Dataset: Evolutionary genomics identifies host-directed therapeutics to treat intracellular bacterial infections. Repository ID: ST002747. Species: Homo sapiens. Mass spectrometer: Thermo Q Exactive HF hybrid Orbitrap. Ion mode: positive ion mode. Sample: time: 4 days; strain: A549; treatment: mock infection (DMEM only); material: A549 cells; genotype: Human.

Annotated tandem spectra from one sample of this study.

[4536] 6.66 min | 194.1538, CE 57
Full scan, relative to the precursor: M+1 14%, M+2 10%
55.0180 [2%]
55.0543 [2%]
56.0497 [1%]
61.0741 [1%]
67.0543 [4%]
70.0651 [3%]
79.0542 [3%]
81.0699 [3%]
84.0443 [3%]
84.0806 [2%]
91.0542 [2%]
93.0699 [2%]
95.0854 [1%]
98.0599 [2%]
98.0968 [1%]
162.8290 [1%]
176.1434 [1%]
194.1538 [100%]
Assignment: C12H20NO+; most likely C12H19NO as [M+H]+. No structure assigned. Confidence 0.85.
Structure candidates for C12H19NO [M+H]+, most likely first: 1-azatricyclo[7.3.1.05,13]tridecan-2-one, O=C1CCC2CCCC3CCCN1C32 15% | 4-methyl-9-azatricyclo[7.3.0.03,5]dodecan-8-one, CC1C2CCC(=O)N3CCCC3CC12 6% | C=CCC1CCCC(=O)N2CCCC12 5% | something else 74%
Assigned peaks: m/z 55.0180 C3H3O+ | m/z 55.0543 C4H7+ | m/z 56.0497 C3H6N+ | m/z 67.0543 C5H7+ | m/z 70.0651 C4H8N+ | m/z 79.0542 C6H7+ | m/z 81.0699 C6H9+ | m/z 84.0443 C4H6NO+ | m/z 84.0806 C5H10N+ | m/z 91.0542 C7H7+ | m/z 93.0699 C7H9+ | m/z 95.0854 C7H11+ (loss of C5H9NO) | m/z 98.0599 C5H8NO+ (loss of C7H12) | m/z 98.0968 C6H12N+ (loss of C6H8O) | m/z 176.1434 C12H18N+ (loss of H2O) | m/z 194.1538 precursor

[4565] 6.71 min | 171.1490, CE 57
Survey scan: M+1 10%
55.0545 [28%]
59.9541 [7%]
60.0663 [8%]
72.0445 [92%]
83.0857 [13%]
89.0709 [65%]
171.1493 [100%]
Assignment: C9H19N2O+; most likely C9H18N2O as [M+H]+. No structure assigned. Confidence 0.89.
Structure candidates for C9H18N2O [M+H]+, most likely first: 3-Cyclohexyl-1,1-dimethylurea, CN(C)C(=O)NC1CCCCC1 28% | something else 72%
Assigned peaks: m/z 55.0545 C4H7+ | m/z 72.0445 C3H6NO+ (loss of C6H13N) | m/z 83.0857 C6H11+ (loss of C3H8N2O) | m/z 89.0709 C3H9N2O+ (loss of C6H10) | m/z 171.1493 precursor

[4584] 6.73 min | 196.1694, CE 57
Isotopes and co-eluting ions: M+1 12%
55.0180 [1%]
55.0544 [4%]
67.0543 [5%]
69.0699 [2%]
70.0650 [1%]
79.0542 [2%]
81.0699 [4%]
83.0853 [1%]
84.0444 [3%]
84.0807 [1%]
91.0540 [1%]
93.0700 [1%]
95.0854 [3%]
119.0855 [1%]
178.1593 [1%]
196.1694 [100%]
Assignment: Composition C12H22NO+; not identified further. Confidence 1.00.
Assigned peaks: m/z 55.0180 C3H3O+ | m/z 55.0544 C4H7+ | m/z 67.0543 C5H7+ | m/z 69.0699 C5H9+ | m/z 70.0650 C4H8N+ | m/z 79.0542 C6H7+ | m/z 81.0699 C6H9+ | m/z 83.0853 C6H11+ | m/z 84.0444 C4H6NO+ | m/z 84.0807 C5H10N+ | m/z 91.0540 C7H7+ | m/z 93.0700 C7H9+ | m/z 95.0854 C7H11+ | m/z 119.0855 C9H11+ (loss of C3H11NO) | m/z 178.1593 C12H20N+ (loss of H2O) | m/z 196.1694 precursor

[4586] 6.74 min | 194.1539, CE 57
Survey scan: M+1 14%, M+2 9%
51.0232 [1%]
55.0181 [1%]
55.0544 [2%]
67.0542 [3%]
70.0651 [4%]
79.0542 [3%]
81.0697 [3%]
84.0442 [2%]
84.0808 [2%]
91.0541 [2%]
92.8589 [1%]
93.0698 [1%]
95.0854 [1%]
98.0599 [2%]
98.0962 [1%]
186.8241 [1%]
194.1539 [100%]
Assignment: C12H20NO+; most likely C12H19NO as [M+H]+. No structure assigned. Confidence 0.84.
Structure candidates for C12H19NO [M+H]+, most likely first: 1-azatricyclo[7.3.1.05,13]tridecan-2-one, O=C1CCC2CCCC3CCCN1C32 15% | 4-methyl-9-azatricyclo[7.3.0.03,5]dodecan-8-one, CC1C2CCC(=O)N3CCCC3CC12 6% | C=CCC1CCCC(=O)N2CCCC12 5% | something else 74%
Assigned peaks: m/z 51.0232 C4H3+ | m/z 55.0181 C3H3O+ | m/z 55.0544 C4H7+ | m/z 67.0542 C5H7+ | m/z 70.0651 C4H8N+ | m/z 79.0542 C6H7+ | m/z 81.0697 C6H9+ | m/z 84.0442 C4H6NO+ | m/z 84.0808 C5H10N+ | m/z 91.0541 C7H7+ | m/z 93.0698 C7H9+ | m/z 95.0854 C7H11+ (loss of C5H9NO) | m/z 98.0599 C5H8NO+ (loss of C7H12) | m/z 98.0962 C6H12N+ (loss of C6H8O) | m/z 194.1539 precursor

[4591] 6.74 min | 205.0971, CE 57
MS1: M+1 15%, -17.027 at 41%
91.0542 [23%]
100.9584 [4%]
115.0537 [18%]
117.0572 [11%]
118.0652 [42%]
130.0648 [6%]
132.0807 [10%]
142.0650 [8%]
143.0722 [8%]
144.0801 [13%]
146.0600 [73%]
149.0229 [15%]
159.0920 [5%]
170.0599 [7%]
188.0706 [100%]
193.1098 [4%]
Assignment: Putatively Tryptophan (C11H12N2O2, [M+H]+): c1ccc2[nH]cc(CC(N)C(=O)O)c2c1.
Assigned peaks: m/z 91.0542 C7H7+ | m/z 115.0537 C9H7+ (loss of C2H6N2O2) | m/z 117.0572 C8H7N+• | m/z 118.0652 C8H8N+ (*c1c[nH]c2ccccc12) | m/z 130.0648 C9H8N+ indolylmethyl (quinolinium) | m/z 132.0807 C9H10N+ (*Cc1c[nH]c2ccccc12) | m/z 142.0650 C10H8N+ (loss of CH5NO2) | m/z 144.0801 C10H10N+ (loss of CH3NO2) | m/z 146.0600 C9H8NO+ (loss of C2H5NO) | m/z 159.0920 C10H11N2+ tryptophan immonium | m/z 170.0599 C11H8NO+ (loss of H2O + NH3) | m/z 188.0706 C11H10NO2+ (loss of NH3)

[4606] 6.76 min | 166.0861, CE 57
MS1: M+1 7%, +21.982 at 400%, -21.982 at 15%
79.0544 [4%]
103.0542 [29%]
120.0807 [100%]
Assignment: Neutral formula C9H11NO2 ([M+H]+); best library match Phenylalanine, SMILES NC(Cc1ccccc1)C(=O)O.
Assigned peaks: m/z 79.0544 C6H7+ (*c1ccccc1) | m/z 103.0542 C8H7+ (loss of CH5NO2) | m/z 120.0807 C8H10N+ phenylalanine immonium

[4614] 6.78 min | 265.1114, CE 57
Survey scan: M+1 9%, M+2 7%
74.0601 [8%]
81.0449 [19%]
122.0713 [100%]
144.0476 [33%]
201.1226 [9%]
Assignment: Composition C12H17N4OS+; not identified further. Confidence 1.00.
Assigned peaks: m/z 74.0601 C3H8NO+ | m/z 81.0449 C4H5N2+ | m/z 122.0713 C6H8N3+ | m/z 144.0476 C6H10NOS+

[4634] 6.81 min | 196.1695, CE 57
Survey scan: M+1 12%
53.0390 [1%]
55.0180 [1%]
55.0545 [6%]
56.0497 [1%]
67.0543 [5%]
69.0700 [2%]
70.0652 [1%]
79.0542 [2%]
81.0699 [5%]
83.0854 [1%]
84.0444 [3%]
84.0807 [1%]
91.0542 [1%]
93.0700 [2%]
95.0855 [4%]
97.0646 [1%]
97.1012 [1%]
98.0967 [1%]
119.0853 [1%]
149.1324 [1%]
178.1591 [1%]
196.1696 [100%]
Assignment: C12H22NO+; most likely C12H21NO as [M+H]+. No structure assigned. Confidence 0.75.
Structure candidates for C12H21NO [M+H]+, most likely first: 5-[(E)-oct-1-enyl]pyrrolidin-2-one, CCCCCCC=CC1CCC(=O)N1 16% | something else 84%
Assigned peaks: m/z 53.0390 C4H5+ | m/z 55.0180 C3H3O+ | m/z 55.0545 C4H7+ | m/z 56.0497 C3H6N+ | m/z 67.0543 C5H7+ | m/z 69.0700 C5H9+ | m/z 70.0652 C4H8N+ | m/z 79.0542 C6H7+ | m/z 81.0699 C6H9+ | m/z 83.0854 C6H11+ | m/z 84.0444 C4H6NO+ | m/z 84.0807 C5H10N+ | m/z 91.0542 C7H7+ | m/z 93.0700 C7H9+ | m/z 95.0855 C7H11+ | m/z 97.0646 C6H9O+ (loss of C6H13N) | m/z 97.1012 C7H13+ (loss of C5H9NO) | m/z 98.0967 C6H12N+ (loss of C6H10O) | m/z 119.0853 C9H11+ (loss of C3H11NO) | m/z 149.1324 C11H17+ (loss of CH5NO) | m/z 178.1591 C12H20N+ (loss of H2O) | m/z 196.1696 precursor

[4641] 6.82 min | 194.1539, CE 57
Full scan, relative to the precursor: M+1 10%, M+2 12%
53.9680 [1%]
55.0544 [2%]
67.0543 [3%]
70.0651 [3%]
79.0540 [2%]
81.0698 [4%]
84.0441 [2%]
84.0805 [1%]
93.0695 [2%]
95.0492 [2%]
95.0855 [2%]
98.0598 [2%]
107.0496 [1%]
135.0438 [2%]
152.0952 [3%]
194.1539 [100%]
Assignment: C12H20NO+; most likely C12H19NO as [M+H]+. No structure assigned. Confidence 0.82.
Structure candidates for C12H19NO [M+H]+, most likely first: 1-azatricyclo[7.3.1.05,13]tridecan-2-one, O=C1CCC2CCCC3CCCN1C32 15% | 4-methyl-9-azatricyclo[7.3.0.03,5]dodecan-8-one, CC1C2CCC(=O)N3CCCC3CC12 6% | C=CCC1CCCC(=O)N2CCCC12 5% | something else 74%
Assigned peaks: m/z 55.0544 C4H7+ | m/z 67.0543 C5H7+ | m/z 70.0651 C4H8N+ | m/z 79.0540 C6H7+ | m/z 81.0698 C6H9+ | m/z 84.0441 C4H6NO+ | m/z 84.0805 C5H10N+ | m/z 93.0695 C7H9+ | m/z 95.0492 C6H7O+ (loss of C6H13N) | m/z 95.0855 C7H11+ (loss of C5H9NO) | m/z 98.0598 C5H8NO+ (loss of C7H12) | m/z 107.0496 C7H7O+ (loss of C5H13N) | m/z 194.1539 precursor

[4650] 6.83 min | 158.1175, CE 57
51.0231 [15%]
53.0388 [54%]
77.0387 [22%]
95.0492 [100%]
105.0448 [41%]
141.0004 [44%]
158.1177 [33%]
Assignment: Composition C8H16NO2+; not identified further. Confidence 0.98.
Assigned peaks: m/z 51.0231 C4H3+ | m/z 53.0388 C4H5+ | m/z 77.0387 C6H5+ (loss of C2H11NO2) | m/z 95.0492 C6H7O+ (loss of C2H9NO) | m/z 158.1177 precursor

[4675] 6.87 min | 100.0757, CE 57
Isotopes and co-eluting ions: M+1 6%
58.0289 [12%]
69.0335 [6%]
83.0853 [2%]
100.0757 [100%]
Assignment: Composition C5H10NO+; not identified further. Confidence 0.99.
Assigned peaks: m/z 58.0289 C2H4NO+ (loss of C3H6) | m/z 69.0335 C4H5O+ (loss of CH5N) | m/z 100.0757 precursor

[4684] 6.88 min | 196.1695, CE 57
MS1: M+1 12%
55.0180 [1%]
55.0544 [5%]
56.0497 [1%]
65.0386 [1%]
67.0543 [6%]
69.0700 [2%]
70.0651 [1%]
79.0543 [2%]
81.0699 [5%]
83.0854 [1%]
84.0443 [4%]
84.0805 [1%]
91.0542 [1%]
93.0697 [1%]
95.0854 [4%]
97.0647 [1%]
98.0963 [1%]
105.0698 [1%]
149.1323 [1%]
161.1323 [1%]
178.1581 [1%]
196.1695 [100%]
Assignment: C12H22NO+; most likely C12H21NO as [M+H]+. No structure assigned. Confidence 0.75.
Structure candidates for C12H21NO [M+H]+, most likely first: 5-[(E)-oct-1-enyl]pyrrolidin-2-one, CCCCCCC=CC1CCC(=O)N1 16% | something else 84%
Assigned peaks: m/z 55.0180 C3H3O+ | m/z 55.0544 C4H7+ | m/z 56.0497 C3H6N+ | m/z 65.0386 C5H5+ | m/z 67.0543 C5H7+ | m/z 69.0700 C5H9+ | m/z 70.0651 C4H8N+ | m/z 79.0543 C6H7+ | m/z 81.0699 C6H9+ | m/z 83.0854 C6H11+ | m/z 84.0443 C4H6NO+ | m/z 84.0805 C5H10N+ | m/z 91.0542 C7H7+ | m/z 93.0697 C7H9+ | m/z 95.0854 C7H11+ | m/z 97.0647 C6H9O+ (loss of C6H13N) | m/z 98.0963 C6H12N+ (loss of C6H10O) | m/z 105.0698 C8H9+ (loss of C4H13NO) | m/z 149.1323 C11H17+ (loss of CH5NO) | m/z 161.1323 C12H17+ (loss of H2O + NH3) | m/z 178.1581 C12H20N+ (loss of H2O) | m/z 196.1695 precursor

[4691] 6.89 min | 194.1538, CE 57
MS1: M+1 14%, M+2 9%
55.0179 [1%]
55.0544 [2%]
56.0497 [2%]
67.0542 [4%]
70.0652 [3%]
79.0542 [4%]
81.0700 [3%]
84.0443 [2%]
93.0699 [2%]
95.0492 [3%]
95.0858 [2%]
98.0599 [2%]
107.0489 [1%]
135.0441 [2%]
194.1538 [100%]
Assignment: C12H20NO+; most likely C12H19NO as [M+H]+. No structure assigned. Confidence 0.83.
Structure candidates for C12H19NO [M+H]+, most likely first: 1-azatricyclo[7.3.1.05,13]tridecan-2-one, O=C1CCC2CCCC3CCCN1C32 15% | 4-methyl-9-azatricyclo[7.3.0.03,5]dodecan-8-one, CC1C2CCC(=O)N3CCCC3CC12 6% | C=CCC1CCCC(=O)N2CCCC12 5% | something else 74%
Assigned peaks: m/z 55.0179 C3H3O+ | m/z 55.0544 C4H7+ | m/z 56.0497 C3H6N+ | m/z 67.0542 C5H7+ | m/z 70.0652 C4H8N+ | m/z 79.0542 C6H7+ | m/z 81.0700 C6H9+ | m/z 84.0443 C4H6NO+ | m/z 93.0699 C7H9+ | m/z 95.0492 C6H7O+ (loss of C6H13N) | m/z 95.0858 C7H11+ (loss of C5H9NO) | m/z 98.0599 C5H8NO+ (loss of C7H12) | m/z 107.0489 C7H7O+ (loss of C5H13N) | m/z 194.1538 precursor

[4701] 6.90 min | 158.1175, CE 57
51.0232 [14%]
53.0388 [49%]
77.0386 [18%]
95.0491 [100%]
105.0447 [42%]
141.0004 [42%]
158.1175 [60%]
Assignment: Composition C8H16NO2+; not identified further. Confidence 0.98.
Assigned peaks: m/z 51.0232 C4H3+ | m/z 53.0388 C4H5+ | m/z 77.0386 C6H5+ (loss of C2H11NO2) | m/z 95.0491 C6H7O+ (loss of C2H9NO) | m/z 158.1175 precursor

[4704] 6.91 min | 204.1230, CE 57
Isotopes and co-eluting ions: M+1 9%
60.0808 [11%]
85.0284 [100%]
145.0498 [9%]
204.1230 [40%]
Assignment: Putatively Acetylcarnitine (C9H17NO4, [M+H]+): CC(=O)OC(CC(=O)[O-])C[N+](C)(C)C Lipid shorthand: CAR 2:0.
Assigned peaks: m/z 60.0808 C3H10N+ protonated trimethylamine | m/z 85.0284 C4H5O2+ acylcarnitine marker | m/z 145.0498 C6H9O4+ (loss of C3H9N) | m/z 204.1230 precursor

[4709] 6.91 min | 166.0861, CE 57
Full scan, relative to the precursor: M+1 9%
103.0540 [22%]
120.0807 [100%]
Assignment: Phenylalanine, NC(Cc1ccccc1)C(=O)O; C9H11NO2, [M+H]+. No standard was run. Class: Carboxylic acids and derivatives. Confidence 0.95.
Structure candidates for C9H11NO2 [M+H]+, most likely first: Phenylalanine, NC(Cc1ccccc1)C(=O)O 95% | something else 5%
Assigned peaks: m/z 103.0540 C8H7+ (loss of CH5NO2) | m/z 120.0807 C8H10N+ phenylalanine immonium

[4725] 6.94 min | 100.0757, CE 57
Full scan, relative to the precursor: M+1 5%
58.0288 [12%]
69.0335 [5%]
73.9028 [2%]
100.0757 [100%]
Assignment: Composition C5H10NO+; not identified further. Confidence 0.99.
Structure candidates for C5H9NO [M+H]+, most likely first: N-methylcyclopropanecarboxamide, CNC(=O)C1CC1 12% | N-methylbut-2-enamide, CC=CC(=O)NC 5% | 1-propylaziridin-2-one, CCCN1CC1=O 4% | something else 79%
Assigned peaks: m/z 58.0288 C2H4NO+ (loss of C3H6) | m/z 69.0335 C4H5O+ (loss of CH5N) | m/z 100.0757 precursor

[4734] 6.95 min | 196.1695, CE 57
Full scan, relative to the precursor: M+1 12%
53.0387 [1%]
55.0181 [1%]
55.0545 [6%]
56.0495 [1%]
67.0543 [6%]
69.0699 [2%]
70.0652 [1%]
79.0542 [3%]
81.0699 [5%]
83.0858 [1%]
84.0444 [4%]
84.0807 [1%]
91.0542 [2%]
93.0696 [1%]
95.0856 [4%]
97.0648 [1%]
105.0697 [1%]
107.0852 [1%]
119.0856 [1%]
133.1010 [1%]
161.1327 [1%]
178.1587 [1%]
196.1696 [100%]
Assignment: C12H22NO+; most likely C12H21NO as [M+H]+. No structure assigned. Confidence 0.75.
Structure candidates for C12H21NO [M+H]+, most likely first: 5-[(E)-oct-1-enyl]pyrrolidin-2-one, CCCCCCC=CC1CCC(=O)N1 16% | something else 84%
Assigned peaks: m/z 53.0387 C4H5+ | m/z 55.0181 C3H3O+ | m/z 55.0545 C4H7+ | m/z 56.0495 C3H6N+ | m/z 67.0543 C5H7+ | m/z 69.0699 C5H9+ | m/z 70.0652 C4H8N+ | m/z 79.0542 C6H7+ | m/z 81.0699 C6H9+ | m/z 83.0858 C6H11+ | m/z 84.0444 C4H6NO+ | m/z 84.0807 C5H10N+ | m/z 91.0542 C7H7+ | m/z 93.0696 C7H9+ | m/z 95.0856 C7H11+ | m/z 97.0648 C6H9O+ (loss of C6H13N) | m/z 105.0697 C8H9+ (loss of C4H13NO) | m/z 107.0852 C8H11+ (loss of C4H11NO) | m/z 119.0856 C9H11+ (loss of C3H11NO) | m/z 133.1010 C10H13+ (loss of C2H9NO) | m/z 161.1327 C12H17+ (loss of H2O + NH3) | m/z 178.1587 C12H20N+ (loss of H2O) | m/z 196.1696 precursor

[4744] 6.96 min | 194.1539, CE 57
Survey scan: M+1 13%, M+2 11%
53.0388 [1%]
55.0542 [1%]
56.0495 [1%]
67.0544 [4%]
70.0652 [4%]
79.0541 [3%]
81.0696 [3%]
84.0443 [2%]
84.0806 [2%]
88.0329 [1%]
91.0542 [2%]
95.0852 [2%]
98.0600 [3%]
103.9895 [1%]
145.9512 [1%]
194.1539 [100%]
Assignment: C12H20NO+; most likely C12H19NO as [M+H]+. No structure assigned. Confidence 0.83.
Structure candidates for C12H19NO [M+H]+, most likely first: 1-azatricyclo[7.3.1.05,13]tridecan-2-one, O=C1CCC2CCCC3CCCN1C32 15% | 4-methyl-9-azatricyclo[7.3.0.03,5]dodecan-8-one, CC1C2CCC(=O)N3CCCC3CC12 6% | C=CCC1CCCC(=O)N2CCCC12 5% | something else 74%
Assigned peaks: m/z 53.0388 C4H5+ | m/z 55.0542 C4H7+ | m/z 56.0495 C3H6N+ | m/z 67.0544 C5H7+ | m/z 70.0652 C4H8N+ | m/z 79.0541 C6H7+ | m/z 81.0696 C6H9+ | m/z 84.0443 C4H6NO+ | m/z 84.0806 C5H10N+ | m/z 91.0542 C7H7+ | m/z 95.0852 C7H11+ (loss of C5H9NO) | m/z 98.0600 C5H8NO+ (loss of C7H12) | m/z 194.1539 precursor

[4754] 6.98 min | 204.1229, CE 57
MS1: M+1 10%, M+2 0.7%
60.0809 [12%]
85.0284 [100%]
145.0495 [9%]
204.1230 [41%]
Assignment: [M+H]+ of Acetylcarnitine (C9H17NO4); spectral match. C(CC(=O)[O-])(C[N+](C)(C)C)OC(C)=O Shorthand CAR 2:0. Stereochemistry is not determined.
Assigned peaks: m/z 60.0809 C3H10N+ protonated trimethylamine | m/z 85.0284 C4H5O2+ acylcarnitine marker | m/z 145.0495 C6H9O4+ (loss of C3H9N) | m/z 204.1230 precursor

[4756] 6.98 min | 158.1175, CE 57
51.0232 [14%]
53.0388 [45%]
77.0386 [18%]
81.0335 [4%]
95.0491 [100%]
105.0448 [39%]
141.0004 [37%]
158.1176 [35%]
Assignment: Composition C8H16NO2+; not identified further. Confidence 0.98.
Assigned peaks: m/z 51.0232 C4H3+ | m/z 53.0388 C4H5+ | m/z 77.0386 C6H5+ (loss of C2H11NO2) | m/z 81.0335 C5H5O+ (loss of C3H11NO) | m/z 95.0491 C6H7O+ (loss of C2H9NO) | m/z 158.1176 precursor

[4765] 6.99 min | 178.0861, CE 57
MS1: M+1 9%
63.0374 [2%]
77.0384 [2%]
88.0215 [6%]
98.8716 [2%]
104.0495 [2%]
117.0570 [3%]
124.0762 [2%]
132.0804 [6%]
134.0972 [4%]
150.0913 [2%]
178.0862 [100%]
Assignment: Composition C10H12NO2+; not identified further. Confidence 0.99.
Assigned peaks: m/z 77.0384 C6H5+ | m/z 104.0495 C7H6N+ (loss of C3H6O2) | m/z 117.0570 C8H7N+• | m/z 124.0762 C7H10NO+ (loss of C3H2O) | m/z 132.0804 C9H10N+ (loss of CH2O2) | m/z 134.0972 C9H12N+ (loss of CO2) | m/z 150.0913 C9H12NO+ (loss of CO) | m/z 178.0862 precursor
